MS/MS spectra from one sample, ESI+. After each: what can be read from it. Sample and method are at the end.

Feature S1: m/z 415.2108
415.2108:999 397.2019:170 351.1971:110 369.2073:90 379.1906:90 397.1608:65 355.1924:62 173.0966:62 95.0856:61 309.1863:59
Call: Ion formula C24H31O6+; adduct and structure open. tR 8.2 min.
Assigned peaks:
  m/z 95.0856 C7H11+
  m/z 173.0966 C12H13O+
  m/z 309.1863 C21H25O2+ (C3H6O4 lost)
  m/z 351.1971 C23H27O3+ (CH2O2 + H2O lost)
  m/z 369.2073 C23H29O4+ (CH2O2 lost)
  m/z 379.1906 C24H27O4+ (2 H2O lost)
  m/z 397.2019 C24H29O5+ (H2O lost)
  m/z 415.2108 C24H31O6+ (precursor)

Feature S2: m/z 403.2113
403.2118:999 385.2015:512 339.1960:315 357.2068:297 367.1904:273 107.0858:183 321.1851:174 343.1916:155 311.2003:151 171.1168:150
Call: Ion formula C23H31O6+; adduct and structure open. tR 8.2 min.
Assigned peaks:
  m/z 107.0858 C8H11+
  m/z 171.1168 C13H15+
  m/z 311.2003 C21H27O2+ (C2H4O4 lost)
  m/z 321.1851 C22H25O2+ (CH6O4 lost)
  m/z 339.1960 C22H27O3+ (CH2O2 + H2O lost)
  m/z 343.1916 C21H27O4+ (C2H4O2 lost)
  m/z 357.2068 C22H29O4+ (CH2O2 lost)
  m/z 367.1904 C23H27O4+ (2 H2O lost)
  m/z 385.2015 C23H29O5+ (H2O lost)
  m/z 403.2118 C23H31O6+ (precursor)

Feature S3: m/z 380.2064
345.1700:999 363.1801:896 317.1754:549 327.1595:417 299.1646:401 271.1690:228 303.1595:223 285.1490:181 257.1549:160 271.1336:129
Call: Likely formula C20H26O6 ([M+NH4]+, ion C20H30NO6+). tR 8.2 min.
Assigned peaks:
  m/z 257.1549 C17H21O2+ (C3H9NO4 lost)
  m/z 271.1336 C17H19O3+ (C3H11NO3 lost)
  m/z 271.1690 C18H23O2+ (C2H7NO4 lost)
  m/z 285.1490 C18H21O3+ (C2H9NO3 lost)
  m/z 299.1646 C19H23O3+ (CH7NO3 lost)
  m/z 303.1595 C18H23O4+ (C2H7NO2 lost)
  m/z 317.1754 C19H25O4+ (CH5NO2 lost)
  m/z 327.1595 C20H23O4+ (2 H2O + NH3 lost)
  m/z 345.1700 C20H25O5+ (H2O + NH3 lost)
  m/z 363.1801 C20H27O6+ (NH3 lost)

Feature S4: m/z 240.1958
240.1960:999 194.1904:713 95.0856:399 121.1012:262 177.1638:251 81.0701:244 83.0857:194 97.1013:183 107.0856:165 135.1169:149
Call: Ion formula C14H26NO2+; adduct and structure open. tR 8.2 min.
Assigned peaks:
  m/z 81.0701 C6H9+ (C8H17NO2 lost)
  m/z 83.0857 C6H11+ (C8H15NO2 lost)
  m/z 95.0856 C7H11+ (C7H15NO2 lost)
  m/z 97.1013 C7H13+ (C7H13NO2 lost)
  m/z 107.0856 C8H11+ (C6H15NO2 lost)
  m/z 121.1012 C9H13+ (C5H13NO2 lost)
  m/z 135.1169 C10H15+ (C4H11NO2 lost)
  m/z 177.1638 C13H21+ (CH5NO2 lost)
  m/z 194.1904 C13H24N+ (CH2O2 lost)
  m/z 240.1960 C14H26NO2+ (precursor)

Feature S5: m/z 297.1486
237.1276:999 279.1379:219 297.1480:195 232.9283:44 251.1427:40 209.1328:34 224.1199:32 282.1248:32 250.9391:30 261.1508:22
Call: Ion formula C19H21O3+; adduct and structure open. tR 8.1 min.
Assigned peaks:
  m/z 237.1276 C17H17O+ (C2H4O2 lost)
  m/z 279.1379 C19H19O2+ (H2O lost)
  m/z 297.1480 C19H21O3+ (precursor)

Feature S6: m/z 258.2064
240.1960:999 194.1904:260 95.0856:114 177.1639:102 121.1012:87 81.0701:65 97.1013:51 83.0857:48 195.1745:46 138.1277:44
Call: Likely formula C14H27NO3 ([M+H]+, ion C14H28NO3+). Class: Fatty Acyls. tR 8.2 min.
Assigned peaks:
  m/z 81.0701 C6H9+ (C8H19NO3 lost)
  m/z 83.0857 C6H11+ (C8H17NO3 lost)
  m/z 95.0856 C7H11+ (C7H17NO3 lost)
  m/z 97.1013 C7H13+ (C7H15NO3 lost)
  m/z 121.1012 C9H13+ (C5H15NO3 lost)
  m/z 138.1277 C9H16N+ (C5H12O3 lost)
  m/z 177.1639 C13H21+ (CH7NO3 lost)
  m/z 194.1904 C13H24N+ (CH2O2 + H2O lost)
  m/z 195.1745 C13H23O+ (CH5NO2 lost)
  m/z 240.1960 C14H26NO2+ (H2O lost)
Structure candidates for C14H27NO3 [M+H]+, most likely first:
  14-amino-14-oxotetradecanoic acid, NC(=O)CCCCCCCCCCCCC(=O)O (in silico): 12%
  14-amino-7-oxotetradecanoic acid, NCCCCCCCC(=O)CCCCCC(=O)O: 6%
  other: 82%

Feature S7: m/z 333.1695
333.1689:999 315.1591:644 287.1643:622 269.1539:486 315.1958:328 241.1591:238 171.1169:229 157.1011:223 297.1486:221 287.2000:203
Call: Ion formula C19H25O5+; adduct and structure open. tR 8.1 min.
Assigned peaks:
  m/z 157.1011 C12H13+ (C7H12O5 lost)
  m/z 171.1169 C13H15+ (C6H10O5 lost)
  m/z 241.1591 C17H21O+ (C2H4O4 lost)
  m/z 269.1539 C18H21O2+ (CH2O2 + H2O lost)
  m/z 287.1643 C18H23O3+ (CH2O2 lost)
  m/z 297.1486 C19H21O3+ (2 H2O lost)
  m/z 315.1591 C19H23O4+ (H2O lost)
  m/z 333.1689 C19H25O5+ (precursor)

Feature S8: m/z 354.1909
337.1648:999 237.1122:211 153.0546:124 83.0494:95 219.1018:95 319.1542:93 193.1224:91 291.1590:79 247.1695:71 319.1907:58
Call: Likely formula C18H24O6 ([M+NH4]+, ion C18H28NO6+). tR 8.2 min.
Assigned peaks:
  m/z 83.0494 C5H7O+
  m/z 153.0546 C8H9O3+
  m/z 193.1224 C12H17O2+ (C6H11NO4 lost)
  m/z 219.1018 C13H15O3+ (C5H13NO3 lost)
  m/z 237.1122 C13H17O4+ (C5H11NO2 lost)
  m/z 247.1695 C16H23O2+ (C2H5NO4 lost)
  m/z 291.1590 C17H23O4+ (CH5NO2 lost)
  m/z 319.1542 C18H23O5+ (H2O + NH3 lost)
  m/z 337.1648 C18H25O6+ (NH3 lost)

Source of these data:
Source given for the study: environmental samples
MS platform: Q Exactive
Study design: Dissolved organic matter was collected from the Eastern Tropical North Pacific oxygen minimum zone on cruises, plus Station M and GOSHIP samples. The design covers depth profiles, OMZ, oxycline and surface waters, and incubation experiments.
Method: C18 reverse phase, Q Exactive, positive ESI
Extract: solid phase extraction (PPL), methanol
Material: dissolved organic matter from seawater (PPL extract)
Study: Lab ETNP 2017 and 2018
Accession: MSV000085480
